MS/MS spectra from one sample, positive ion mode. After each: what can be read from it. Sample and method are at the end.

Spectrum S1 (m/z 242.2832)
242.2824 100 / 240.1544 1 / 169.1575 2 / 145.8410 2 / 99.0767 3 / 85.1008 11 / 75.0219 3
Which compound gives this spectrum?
The ion is C16H36N+. Class: Organonitrogen compounds. Eluted at 5.9 min.
Peak assignments: 242.2824: C16H36N+ (precursor); 85.1008: C6H13+

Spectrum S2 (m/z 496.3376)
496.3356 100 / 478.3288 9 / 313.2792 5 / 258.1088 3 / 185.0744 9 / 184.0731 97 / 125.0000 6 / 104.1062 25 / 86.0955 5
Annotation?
[M+H]+ of LPC 16:0, C24H50NO7P (rule-based lipid annotation). Eluted at 6.1 min.
Peak assignments: 496.3356: C24H51NO7P+ (precursor); 478.3288: C24H49NO6P+; 184.0731: C5H15NO4P+; 125.0000: C2H6O4P+; 104.1062: C5H14NO+; 86.0955: C5H12N+

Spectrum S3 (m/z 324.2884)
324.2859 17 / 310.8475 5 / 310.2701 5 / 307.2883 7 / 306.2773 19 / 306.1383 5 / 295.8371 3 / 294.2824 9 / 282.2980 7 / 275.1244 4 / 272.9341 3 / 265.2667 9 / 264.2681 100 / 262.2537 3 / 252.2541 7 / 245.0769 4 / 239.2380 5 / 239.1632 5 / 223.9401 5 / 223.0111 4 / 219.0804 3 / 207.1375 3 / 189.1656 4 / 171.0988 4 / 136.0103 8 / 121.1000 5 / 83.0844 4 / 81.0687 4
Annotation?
The ion is C20H38NO2+. Eluted at 6.2 min.
Peak assignments: 306.2773: C20H36NO+; 264.2681: C18H34N+; 239.2380: C16H31O+; 121.1000: C9H13+; 81.0687: C6H9+

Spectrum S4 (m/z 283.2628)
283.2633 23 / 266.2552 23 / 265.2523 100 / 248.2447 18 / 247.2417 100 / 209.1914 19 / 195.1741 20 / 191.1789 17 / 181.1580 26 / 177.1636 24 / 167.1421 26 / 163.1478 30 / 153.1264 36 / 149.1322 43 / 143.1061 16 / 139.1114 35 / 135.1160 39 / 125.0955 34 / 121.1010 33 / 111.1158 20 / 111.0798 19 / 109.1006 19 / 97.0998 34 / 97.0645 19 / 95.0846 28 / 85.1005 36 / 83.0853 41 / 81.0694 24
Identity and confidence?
The ion is C18H35O2+. Eluted at 6.3 min.
Peak assignments: 283.2633: C18H35O2+ (precursor); 265.2523: C18H33O+; 247.2417: C18H31+; 209.1914: C14H25O+; 195.1741: C13H23O+; 181.1580: C12H21O+; 167.1421: C11H19O+; 153.1264: C10H17O+; 149.1322: C11H17+; 143.1061: C8H15O2+; 139.1114: C9H15O+; 135.1160: C10H15+; 125.0955: C8H13O+; 121.1010: C9H13+; 111.1158: C8H15+; 111.0798: C7H11O+; 109.1006: C8H13+; 97.0645: C6H9O+; 95.0846: C7H11+; 85.1005: C6H13+; 83.0853: C6H11+; 81.0694: C6H9+

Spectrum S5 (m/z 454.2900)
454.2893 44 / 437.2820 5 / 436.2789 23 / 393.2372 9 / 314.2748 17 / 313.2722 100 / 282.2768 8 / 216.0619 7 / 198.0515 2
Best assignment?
LPE 16:0, C21H44NO7P, [M+H]+ (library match). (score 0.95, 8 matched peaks). Eluted at 5.9 min.
Peak assignments: 454.2893: C21H45NO7P+ (precursor); 436.2789: C21H43NO6P+; 393.2372: C19H38O6P+; 313.2722: C19H37O3+; 216.0619: C5H15NO6P+; 198.0515: C5H13NO5P+

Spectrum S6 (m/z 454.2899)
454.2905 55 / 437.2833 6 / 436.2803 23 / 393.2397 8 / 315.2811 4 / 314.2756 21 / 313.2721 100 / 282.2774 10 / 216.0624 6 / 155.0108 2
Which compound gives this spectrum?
[M+H]+ of LPE 16:0, C21H44NO7P; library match, given at the level the spectrum supports. (lysophosphatidylethanolamine). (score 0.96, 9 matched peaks). Eluted at 5.9 min.
Peak assignments: 454.2905: C21H45NO7P+ (precursor); 436.2803: C21H43NO6P+; 393.2397: C19H38O6P+; 313.2721: C19H37O3+; 282.2774: C18H36NO+; 216.0624: C5H15NO6P+

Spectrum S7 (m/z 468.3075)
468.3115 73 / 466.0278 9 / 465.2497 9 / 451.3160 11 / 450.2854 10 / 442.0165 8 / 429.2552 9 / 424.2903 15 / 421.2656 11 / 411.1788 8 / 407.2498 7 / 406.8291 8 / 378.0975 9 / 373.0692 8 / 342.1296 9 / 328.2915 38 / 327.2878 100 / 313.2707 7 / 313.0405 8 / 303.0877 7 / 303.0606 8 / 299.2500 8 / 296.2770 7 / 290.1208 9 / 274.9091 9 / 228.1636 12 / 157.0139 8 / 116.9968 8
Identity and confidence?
LPE 17:0, C22H46NO7P, [M+H]+; lysophosphatidylethanolamine by its class-specific fragments. Eluted at 6.2 min.
Peak assignments: 468.3115: C22H47NO7P+ (precursor); 327.2878: C20H39O3+

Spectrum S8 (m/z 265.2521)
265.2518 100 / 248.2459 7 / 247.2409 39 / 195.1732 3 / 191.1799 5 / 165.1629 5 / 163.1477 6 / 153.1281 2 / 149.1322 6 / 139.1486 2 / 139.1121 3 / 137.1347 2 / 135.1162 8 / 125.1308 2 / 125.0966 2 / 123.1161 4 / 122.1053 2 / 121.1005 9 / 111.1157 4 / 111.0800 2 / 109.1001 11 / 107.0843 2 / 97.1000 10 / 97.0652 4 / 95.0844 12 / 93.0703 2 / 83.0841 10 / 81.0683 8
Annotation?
The ion is C18H33O+. Class: Fatty Acyls. Eluted at 6.3 min.
Peak assignments: 265.2518: C18H33O+ (precursor); 247.2409: C18H31+; 195.1732: C13H23O+; 191.1799: C14H23+; 165.1629: C12H21+; 163.1477: C12H19+; 153.1281: C10H17O+; 149.1322: C11H17+; 139.1486: C10H19+; 139.1121: C9H15O+; 135.1162: C10H15+; 125.0966: C8H13O+; 123.1161: C9H15+; 121.1005: C9H13+; 111.1157: C8H15+; 111.0800: C7H11O+; 109.1001: C8H13+; 107.0843: C8H11+; 97.1000: C7H13+; 97.0652: C6H9O+; 95.0844: C7H11+; 93.0703: C7H9+

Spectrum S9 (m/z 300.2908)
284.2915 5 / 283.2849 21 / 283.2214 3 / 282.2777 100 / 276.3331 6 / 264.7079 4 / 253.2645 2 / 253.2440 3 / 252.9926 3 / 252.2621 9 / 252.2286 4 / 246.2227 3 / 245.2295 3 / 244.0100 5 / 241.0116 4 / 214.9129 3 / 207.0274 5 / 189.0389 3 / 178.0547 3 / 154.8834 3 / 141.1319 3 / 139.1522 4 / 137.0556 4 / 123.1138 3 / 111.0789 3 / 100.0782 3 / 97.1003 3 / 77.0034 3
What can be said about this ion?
Ion C18H38NO2+, likely [M+H]+ of C18H37NO2; structure open. Eluted at 5.5 min.
Peak assignments: 282.2777: C18H36NO+

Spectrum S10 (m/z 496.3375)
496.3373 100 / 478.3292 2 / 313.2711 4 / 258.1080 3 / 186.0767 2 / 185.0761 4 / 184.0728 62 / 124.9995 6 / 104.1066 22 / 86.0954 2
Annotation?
Lipid: LPC 16:0 (C24H50NO7P, [M+H]+). Eluted at 6.1 min.
Peak assignments: 496.3373: C24H51NO7P+ (precursor); 184.0728: C5H15NO4P+; 124.9995: C2H6O4P+; 104.1066: C5H14NO+

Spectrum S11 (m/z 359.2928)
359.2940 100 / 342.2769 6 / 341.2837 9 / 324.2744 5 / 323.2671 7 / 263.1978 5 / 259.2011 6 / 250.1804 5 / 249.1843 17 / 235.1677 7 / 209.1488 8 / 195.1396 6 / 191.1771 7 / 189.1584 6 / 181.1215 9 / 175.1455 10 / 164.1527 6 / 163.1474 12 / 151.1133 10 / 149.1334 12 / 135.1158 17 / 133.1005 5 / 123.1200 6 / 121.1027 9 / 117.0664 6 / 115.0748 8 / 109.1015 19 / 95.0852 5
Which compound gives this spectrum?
The ion is C24H39O2+. Class: Steroids and steroid derivatives. Eluted at 6.2 min.
Peak assignments: 359.2940: C24H39O2+ (precursor); 341.2837: C24H37O+; 249.1843: C16H25O2+; 235.1677: C15H23O2+; 195.1396: C12H19O2+; 181.1215: C11H17O2+; 163.1474: C12H19+; 149.1334: C11H17+; 135.1158: C10H15+; 133.1005: C10H13+; 115.0748: C6H11O2+; 109.1015: C8H13+; 95.0852: C7H11+

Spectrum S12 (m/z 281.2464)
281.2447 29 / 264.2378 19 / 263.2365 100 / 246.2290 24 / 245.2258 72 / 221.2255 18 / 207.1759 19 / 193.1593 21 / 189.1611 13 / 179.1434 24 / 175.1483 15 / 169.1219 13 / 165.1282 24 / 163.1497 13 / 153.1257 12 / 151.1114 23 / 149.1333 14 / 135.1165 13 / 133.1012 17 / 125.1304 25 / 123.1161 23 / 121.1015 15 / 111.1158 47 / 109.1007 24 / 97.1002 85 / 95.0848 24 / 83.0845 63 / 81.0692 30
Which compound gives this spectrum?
Ion C18H33O2+, likely [M+H]+ of C18H32O2; structure open. Class: Fatty Acyls. Eluted at 6.0 min.
Peak assignments: 281.2447: C18H33O2+ (precursor); 263.2365: C18H31O+; 245.2258: C18H29+; 221.2255: C16H29+; 207.1759: C14H23O+; 193.1593: C13H21O+; 179.1434: C12H19O+; 169.1219: C10H17O2+; 165.1282: C11H17O+; 151.1114: C10H15O+; 149.1333: C11H17+; 135.1165: C10H15+; 133.1012: C10H13+; 123.1161: C9H15+; 121.1015: C9H13+; 111.1158: C8H15+; 109.1007: C8H13+; 97.1002: C7H13+; 95.0848: C7H11+; 83.0845: C6H11+; 81.0692: C6H9+

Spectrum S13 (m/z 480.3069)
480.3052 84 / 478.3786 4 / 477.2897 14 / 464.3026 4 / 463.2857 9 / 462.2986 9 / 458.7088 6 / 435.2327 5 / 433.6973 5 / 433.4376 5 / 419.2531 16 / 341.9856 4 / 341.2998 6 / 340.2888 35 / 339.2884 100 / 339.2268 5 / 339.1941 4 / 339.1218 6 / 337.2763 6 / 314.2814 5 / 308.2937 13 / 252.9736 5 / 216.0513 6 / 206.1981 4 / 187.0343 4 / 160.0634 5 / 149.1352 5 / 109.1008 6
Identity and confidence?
Level 3: LPE 18:1 | C23H46NO7P | [M+H]+. Eluted at 6.1 min.
Peak assignments: 480.3052: C23H47NO7P+ (precursor); 463.2857: C23H44O7P+; 462.2986: C23H45NO6P+; 419.2531: C21H40O6P+; 339.2884: C21H39O3+; 337.2763: C21H37O3+; 308.2937: C20H38NO+; 109.1008: C8H13+

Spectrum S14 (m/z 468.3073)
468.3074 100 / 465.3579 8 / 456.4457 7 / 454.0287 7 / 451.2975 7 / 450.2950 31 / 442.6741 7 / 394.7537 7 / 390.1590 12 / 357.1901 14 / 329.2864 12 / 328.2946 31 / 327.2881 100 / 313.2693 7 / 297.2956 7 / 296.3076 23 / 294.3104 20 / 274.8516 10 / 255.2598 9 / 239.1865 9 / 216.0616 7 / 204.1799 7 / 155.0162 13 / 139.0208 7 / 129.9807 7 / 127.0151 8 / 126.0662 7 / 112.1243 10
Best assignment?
[M+H]+ of LPE 17:0, C22H46NO7P (rule-based lipid annotation). Eluted at 6.2 min.
Peak assignments: 468.3074: C22H47NO7P+ (precursor); 450.2950: C22H45NO6P+; 327.2881: C20H39O3+; 216.0616: C5H15NO6P+; 127.0151: C2H8O4P+

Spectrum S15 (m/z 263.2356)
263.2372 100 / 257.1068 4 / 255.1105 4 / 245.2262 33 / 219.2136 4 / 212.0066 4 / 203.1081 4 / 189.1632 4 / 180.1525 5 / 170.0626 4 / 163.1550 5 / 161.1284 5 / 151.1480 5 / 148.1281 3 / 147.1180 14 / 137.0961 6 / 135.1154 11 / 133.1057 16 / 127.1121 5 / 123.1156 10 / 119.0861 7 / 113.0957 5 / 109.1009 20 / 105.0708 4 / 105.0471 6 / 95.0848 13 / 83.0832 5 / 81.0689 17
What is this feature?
Best ion formula, uncertain: C18H31O+. Eluted at 6.0 min.
Peak assignments: 263.2372: C18H31O+ (precursor); 245.2262: C18H29+; 189.1632: C14H21+; 151.1480: C11H19+; 147.1180: C11H15+; 137.0961: C9H13O+; 127.1121: C8H15O+; 119.0861: C9H11+; 113.0957: C7H13O+; 109.1009: C8H13+; 105.0708: C8H9+; 95.0848: C7H11+; 81.0689: C6H9+

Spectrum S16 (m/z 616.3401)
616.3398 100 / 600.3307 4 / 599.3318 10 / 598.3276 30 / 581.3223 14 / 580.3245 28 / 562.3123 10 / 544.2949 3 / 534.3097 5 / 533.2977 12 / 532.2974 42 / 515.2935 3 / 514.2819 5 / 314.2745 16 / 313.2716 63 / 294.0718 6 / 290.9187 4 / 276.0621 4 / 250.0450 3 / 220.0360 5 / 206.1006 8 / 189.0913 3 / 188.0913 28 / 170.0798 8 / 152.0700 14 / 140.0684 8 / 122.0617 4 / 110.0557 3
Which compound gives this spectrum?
Level 4: C34H42FN7O3 | [M+H]+. Eluted at 5.7 min.
Peak assignments: 616.3398: C34H43FN7O3+ (precursor); 598.3276: C34H41FN7O2+; 581.3223: C34H41N6O3+; 580.3245: C34H39FN7O+; 562.3123: C34H37FN7+; 532.2974: C32H39FN3O3+; 514.2819: C30H36N5O3+; 122.0617: C4H9FNO2+

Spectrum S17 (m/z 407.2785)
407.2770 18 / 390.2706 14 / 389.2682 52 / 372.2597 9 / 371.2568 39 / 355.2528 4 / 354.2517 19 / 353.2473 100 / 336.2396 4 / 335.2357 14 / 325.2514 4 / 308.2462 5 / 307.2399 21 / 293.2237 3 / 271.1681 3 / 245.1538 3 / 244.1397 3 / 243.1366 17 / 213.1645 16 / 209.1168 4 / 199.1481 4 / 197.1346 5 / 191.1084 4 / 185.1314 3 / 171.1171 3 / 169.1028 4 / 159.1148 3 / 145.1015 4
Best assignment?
[M+H]+ of C24H38O5. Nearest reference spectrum 3-alpha-7-beta-12-keto, CC(CCC(=O)O)C1CCC2C3C(O)CC4CC(O)CCC4(C)C3CC(=O)C12C; the fit is partial, so an isomer is as likely. Could also be 7-Ketodeoxycholic acid (CC(CCC(=O)O)C1CCC2C3C(=O)CC4CC(O)CCC4(C)C3CC(O)C12C). Belongs to Lipids and lipid-like molecules / Steroids and steroid derivatives. Eluted at 4.3 min.
Peak assignments: 407.2770: C24H39O5+ (precursor); 389.2682: C24H37O4+; 353.2473: C24H33O2+; 325.2514: C23H33O+; 307.2399: C23H31+; 245.1538: C16H21O2+; 213.1645: C16H21+; 209.1168: C12H17O3+; 199.1481: C15H19+; 185.1314: C14H17+; 171.1171: C13H15+; 145.1015: C11H13+

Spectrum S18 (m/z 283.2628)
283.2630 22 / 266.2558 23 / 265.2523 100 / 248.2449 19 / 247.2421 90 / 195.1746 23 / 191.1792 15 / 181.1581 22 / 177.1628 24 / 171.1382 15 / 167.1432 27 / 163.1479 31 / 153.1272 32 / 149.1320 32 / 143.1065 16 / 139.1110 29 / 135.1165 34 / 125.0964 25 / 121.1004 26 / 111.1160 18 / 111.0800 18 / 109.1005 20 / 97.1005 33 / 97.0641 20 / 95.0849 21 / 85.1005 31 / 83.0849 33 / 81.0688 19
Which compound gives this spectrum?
The ion is C18H35O2+. Eluted at 6.3 min.
Peak assignments: 283.2630: C18H35O2+ (precursor); 265.2523: C18H33O+; 247.2421: C18H31+; 195.1746: C13H23O+; 181.1581: C12H21O+; 171.1382: C10H19O2+; 167.1432: C11H19O+; 153.1272: C10H17O+; 149.1320: C11H17+; 143.1065: C8H15O2+; 139.1110: C9H15O+; 135.1165: C10H15+; 125.0964: C8H13O+; 121.1004: C9H13+; 111.1160: C8H15+; 111.0800: C7H11O+; 109.1005: C8H13+; 97.1005: C7H13+; 97.0641: C6H9O+; 95.0849: C7H11+; 85.1005: C6H13+; 83.0849: C6H11+; 81.0688: C6H9+

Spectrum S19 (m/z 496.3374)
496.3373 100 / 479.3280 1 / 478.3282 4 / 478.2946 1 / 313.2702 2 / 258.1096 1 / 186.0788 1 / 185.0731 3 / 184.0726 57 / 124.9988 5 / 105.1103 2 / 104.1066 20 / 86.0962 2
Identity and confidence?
lysophosphatidylcholine; LPC 16:0; C24H50NO7P; [M+H]+. Eluted at 6.1 min.
Peak assignments: 496.3373: C24H51NO7P+ (precursor); 478.3282: C24H49NO6P+; 184.0726: C5H15NO4P+; 124.9988: C2H6O4P+; 104.1066: C5H14NO+; 86.0962: C5H12N+

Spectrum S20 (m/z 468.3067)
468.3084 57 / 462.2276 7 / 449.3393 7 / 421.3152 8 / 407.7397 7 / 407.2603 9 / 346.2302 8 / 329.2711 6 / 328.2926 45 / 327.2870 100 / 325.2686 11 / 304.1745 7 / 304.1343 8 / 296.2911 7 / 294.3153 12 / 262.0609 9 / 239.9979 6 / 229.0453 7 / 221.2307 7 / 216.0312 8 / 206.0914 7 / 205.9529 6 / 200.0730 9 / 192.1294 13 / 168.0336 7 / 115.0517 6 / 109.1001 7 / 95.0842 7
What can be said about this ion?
LPE 17:0, C22H46NO7P, [M+H]+; lysophosphatidylethanolamine by its class-specific fragments. Eluted at 6.2 min.
Peak assignments: 468.3084: C22H47NO7P+ (precursor); 329.2711: C19H37O4+; 327.2870: C20H39O3+; 294.3153: C20H40N+; 109.1001: C8H13+

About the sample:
Source: Homo sapiens
Mass spectrometer: impact
Study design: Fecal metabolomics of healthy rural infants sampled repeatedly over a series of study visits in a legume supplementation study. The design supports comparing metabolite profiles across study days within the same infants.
Sample metadata: extract: ethanol-water (9:1); time: day 12; method: C18 reverse phase, ESI positive, Maxis Impact HD; clinical group: healthy; material: feces
Title: Malawi Legume Study
